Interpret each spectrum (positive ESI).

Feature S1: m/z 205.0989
<90.949, 7>,<91.056, 25>,<93.021, 5>,<115.056, 31>,<117.071, 27> C9H9+ loss of C2H4N2O2,<118.067, 100> C8H8N+ (piece *c1c[nH]c2ccccc12),<119.064, 7>,<130.065, 12> C9H8N+ indolylmethyl (quinolinium),<132.081, 31> C9H10N+ (piece *Cc1c[nH]c2ccccc12),<142.068, 19>,
<143.076, 59>,<144.083, 34>,<146.062, 59> C9H8NO+ loss of C2H5NO,<155.068, 5>,<159.093, 8> C10H11N2+ tryptophan immonium,<170.062, 18> C11H8NO+ loss of H2O + NH3,<188.073, 47>,<205.097, 7> precursor
Annotation: Tryptophan, C11H12N2O2, [M+H]+, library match (level 2). SMILES NC(Cc1c[nH]c2ccccc12)C(=O)O. (Indoles and derivatives). RT = 1.8 min

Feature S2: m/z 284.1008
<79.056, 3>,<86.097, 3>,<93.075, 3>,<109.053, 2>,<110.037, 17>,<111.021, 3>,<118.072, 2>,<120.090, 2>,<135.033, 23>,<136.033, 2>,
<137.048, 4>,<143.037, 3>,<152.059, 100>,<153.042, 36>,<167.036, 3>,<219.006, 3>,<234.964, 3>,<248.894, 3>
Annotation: Likely formula C10H13N5O5 ([M+H]+, ion C10H14N5O5+). Likely class: Purine nucleosides. (p = 0.96). RT = 0.6 min.
Candidates for C10H13N5O5 [M+H]+, with the chance of each: Guanosine, Nc1nc2c(ncn2C2OC(CO)C(O)C2O)c(=O)[nH]1 0.42; something else 0.58

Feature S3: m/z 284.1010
<86.101, 6>,<98.060, 2>,<108.086, 3>,<109.018, 2>,<109.053, 4>,<110.036, 11> C4H4N3O+ loss of C6H10N2O4,<128.048, 9>,<133.975, 3>,<134.008, 4>,<135.032, 17>,
<147.084, 3>,<152.058, 100> C5H6N5O+ loss of C5H8O4,<153.042, 33>,<173.928, 2>,<253.085, 3>
Annotation: Likely formula C10H13N5O5 ([M+H]+, ion C10H14N5O5+). (p = 0.97). RT = 0.6 min.
Candidates for C10H13N5O5 [M+H]+, with the chance of each: Guanosine, Nc1nc2c(ncn2C2OC(CO)C(O)C2O)c(=O)[nH]1 0.42; something else 0.58

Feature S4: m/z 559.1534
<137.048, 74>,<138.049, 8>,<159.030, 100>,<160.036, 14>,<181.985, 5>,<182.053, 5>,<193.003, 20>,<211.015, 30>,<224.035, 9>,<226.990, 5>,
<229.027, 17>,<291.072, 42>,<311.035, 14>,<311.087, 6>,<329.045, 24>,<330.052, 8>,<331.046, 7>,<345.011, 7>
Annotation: Ion formula C20H24N8NaO10+; adduct and structure open. (p = 0.99). RT = 0.7 min.
Candidates for C10H12N4O5 [2M+Na]+, with the chance of each: Inosine, O=c1nc[nH]c2c1ncn2C1OC(CO)C(O)C1O 0.30; something else 0.70

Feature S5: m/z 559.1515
<81.074, 3>,<137.048, 52>,<138.031, 3>,<159.030, 100>,<193.006, 8> C2H6N2NaO7+,<208.975, 3>,<211.015, 13>,<212.021, 4>,<224.044, 8>,<229.027, 13>,
<291.072, 26>,<292.069, 7>,<311.033, 11>,<312.037, 4>,<327.082, 3>,<329.046, 32>,<335.184, 3>,<417.984, 3>
Annotation: Ion formula C20H24N8NaO10+; adduct and structure open. (p = 0.99). RT = 0.6 min.
Candidates for C10H12N4O5 [2M+Na]+, with the chance of each: Inosine, O=c1nc[nH]c2c1ncn2C1OC(CO)C(O)C1O 0.30; something else 0.70

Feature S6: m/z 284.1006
<110.037, 8>,<111.044, 2>,<128.048, 3>,<135.031, 15> C5H3N4O+ loss of C5H11NO4,<137.992, 2>,<152.058, 100>,<153.041, 23> C5H5N4O2+ loss of C5H9NO3
Annotation: Likely formula C10H13N5O5 ([M+H]+, ion C10H14N5O5+). Likely class: Purine nucleosides. (p = 0.99). RT = 0.6 min.
Candidates for C10H13N5O5 [M+H]+, with the chance of each: Guanosine, Nc1nc2c(ncn2C2OC(CO)C(O)C2O)c(=O)[nH]1 0.43; something else 0.57

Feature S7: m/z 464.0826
<76.024, 43>,<81.032, 21>,<84.046, 18> C4H6NO+,<86.063, 14>,<121.055, 13>,<130.053, 12>,<136.065, 37>,<162.078, 63>,<188.058, 16>,<188.986, 12>,
<192.051, 54>,<206.067, 21>,<223.987, 13>,<234.068, 22>,<252.075, 100>,<253.080, 21>,<290.137, 12>,<464.082, 18> precursor
Annotation: Best structure, with high confidence: N(6)-(1,2-dicarboxyethyl)-AMP, O=C(O)CC(Nc1ncnc2c1ncn2C1OC(COP(=O)(O)O)C(O)C1O)C(=O)O (C14H18N5O11P, [M+H]+). (p = 0.98). RT = 1.0 min.
Candidates for C14H18N5O11P [M+H]+, with the chance of each: N(6)-(1,2-dicarboxyethyl)-AMP, O=C(O)CC(Nc1ncnc2c1ncn2C1OC(COP(=O)(O)O)C(O)C1O)C(=O)O 0.98; something else 0.02

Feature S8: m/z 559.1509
<115.012, 5>,<137.047, 100>,<138.052, 16>,<159.029, 78>,<160.029, 6>,<193.006, 18> C2H6N2NaO7+,<209.069, 5>,<211.015, 25>,<212.024, 5>,<224.039, 18>,
<229.024, 22>,<230.026, 5>,<291.073, 37>,<292.073, 6>,<311.032, 6>,<329.043, 53>,<330.043, 11>,<331.043, 7>
Annotation: Ion formula C20H24N8NaO10+; adduct and structure open. Likely class: Purine nucleosides. (p = 0.99). RT = 0.7 min.
Candidates for C10H12N4O5 [2M+Na]+, with the chance of each: Inosine, O=c1nc[nH]c2c1ncn2C1OC(CO)C(O)C1O 0.30; something else 0.70

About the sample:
Mass spectrometer: maXis
Study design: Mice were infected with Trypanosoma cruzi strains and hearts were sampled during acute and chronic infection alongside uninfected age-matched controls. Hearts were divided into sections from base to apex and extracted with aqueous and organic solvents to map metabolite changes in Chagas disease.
Run type: pooled QC
Title: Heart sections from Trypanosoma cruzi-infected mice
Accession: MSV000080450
